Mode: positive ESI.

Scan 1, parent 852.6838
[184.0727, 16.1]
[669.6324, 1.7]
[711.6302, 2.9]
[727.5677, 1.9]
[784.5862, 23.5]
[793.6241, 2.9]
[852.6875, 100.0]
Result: [M+H]+ of PC O-42:4, C50H94NO7P (rule-based lipid annotation). RT 8.6 min.
Peak assignments: 184.0727 C5H15NO4P+ | 711.6302 C47H83O4+ | 727.5677 C42H80O7P+ | 852.6875 precursor

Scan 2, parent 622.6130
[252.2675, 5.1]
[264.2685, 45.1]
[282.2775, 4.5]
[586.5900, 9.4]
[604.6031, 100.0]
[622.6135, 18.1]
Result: Level 3: Cer 18:1;O2/22:0 | C40H79NO3 | [M+H]+. RT 8.5 min.
Peak assignments: 252.2675 C17H34N+ | 264.2685 C18H34N+ | 282.2775 C18H36NO+ | 586.5900 C40H76NO+ (2 H2O lost) | 604.6031 C40H78NO2+ (H2O lost) | 622.6135 precursor

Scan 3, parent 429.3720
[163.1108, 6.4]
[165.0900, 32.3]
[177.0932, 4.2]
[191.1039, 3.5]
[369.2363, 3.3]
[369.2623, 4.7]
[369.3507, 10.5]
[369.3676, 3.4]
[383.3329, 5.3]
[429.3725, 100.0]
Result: The ion is C29H49O2+. RT 8.6 min.
Peak assignments: 163.1108 C11H15O+ | 165.0900 C10H13O2+ | 369.3507 C27H45+ (C2H4O2 lost) | 383.3329 C27H43O+ (C2H6O lost) | 429.3725 precursor

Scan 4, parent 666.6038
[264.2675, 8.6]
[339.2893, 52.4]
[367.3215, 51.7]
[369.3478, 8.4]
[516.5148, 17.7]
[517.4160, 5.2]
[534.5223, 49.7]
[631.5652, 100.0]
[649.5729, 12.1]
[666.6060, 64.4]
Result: The ion is C41H80NO5+. Likely class: Glycerolipids. RT 8.6 min.
Peak assignments: 264.2675 C18H34N+ | 339.2893 C21H39O3+ | 367.3215 C23H43O3+ | 516.5148 C35H66NO+ | 534.5223 C35H68NO2+ | 631.5652 C41H75O4+ (H2O + NH3 lost) | 649.5729 C41H77O5+ (NH3 lost) | 666.6060 precursor

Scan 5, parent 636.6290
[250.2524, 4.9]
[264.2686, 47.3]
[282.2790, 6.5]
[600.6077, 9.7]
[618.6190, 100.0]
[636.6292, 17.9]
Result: Level 3: Cer 18:1;O2/23:0 | C41H81NO3 | [M+H]+. RT 8.7 min.
Peak assignments: 250.2524 C17H32N+ | 264.2686 C18H34N+ | 282.2790 C18H36NO+ | 600.6077 C41H78NO+ (2 H2O lost) | 618.6190 C41H80NO2+ (H2O lost) | 636.6292 precursor

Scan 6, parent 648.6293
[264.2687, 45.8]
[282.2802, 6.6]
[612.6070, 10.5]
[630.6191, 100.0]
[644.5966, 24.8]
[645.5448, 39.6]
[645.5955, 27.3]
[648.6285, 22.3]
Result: Level 3: Cer 18:1;O2/24:1 | C42H81NO3 | [M+H]+. RT 8.5 min.
Peak assignments: 264.2687 C18H34N+ | 282.2802 C18H36NO+ | 612.6070 C42H78NO+ (2 H2O lost) | 630.6191 C42H80NO2+ (H2O lost) | 648.6285 precursor

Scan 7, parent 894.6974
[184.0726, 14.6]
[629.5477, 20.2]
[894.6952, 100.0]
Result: PC 44:4, C52H96NO8P, [M+H]+; phosphatidylcholine by its class-specific fragments. RT 8.7 min.
Peak assignments: 184.0726 C5H15NO4P+ | 629.5477 C41H73O4+ | 894.6952 precursor

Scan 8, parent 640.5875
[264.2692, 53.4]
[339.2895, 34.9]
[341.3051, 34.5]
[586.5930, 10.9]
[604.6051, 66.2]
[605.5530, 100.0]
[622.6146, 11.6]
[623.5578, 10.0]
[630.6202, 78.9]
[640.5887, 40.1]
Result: The ion is C39H78NO5+. RT 8.5 min.
Peak assignments: 264.2692 C18H34N+ | 339.2895 C21H39O3+ | 341.3051 C21H41O3+ | 605.5530 C39H73O4+ (H2O + NH3 lost) | 623.5578 C39H75O5+ (NH3 lost) | 640.5887 precursor

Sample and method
Source: Mus musculus
Study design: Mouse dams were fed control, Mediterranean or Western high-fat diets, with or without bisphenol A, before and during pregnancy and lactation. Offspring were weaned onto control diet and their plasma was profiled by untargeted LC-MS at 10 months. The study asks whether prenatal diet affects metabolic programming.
Treatment: maternal Western diet plus BPA
Material: plasma
Time: 10 months
Dataset: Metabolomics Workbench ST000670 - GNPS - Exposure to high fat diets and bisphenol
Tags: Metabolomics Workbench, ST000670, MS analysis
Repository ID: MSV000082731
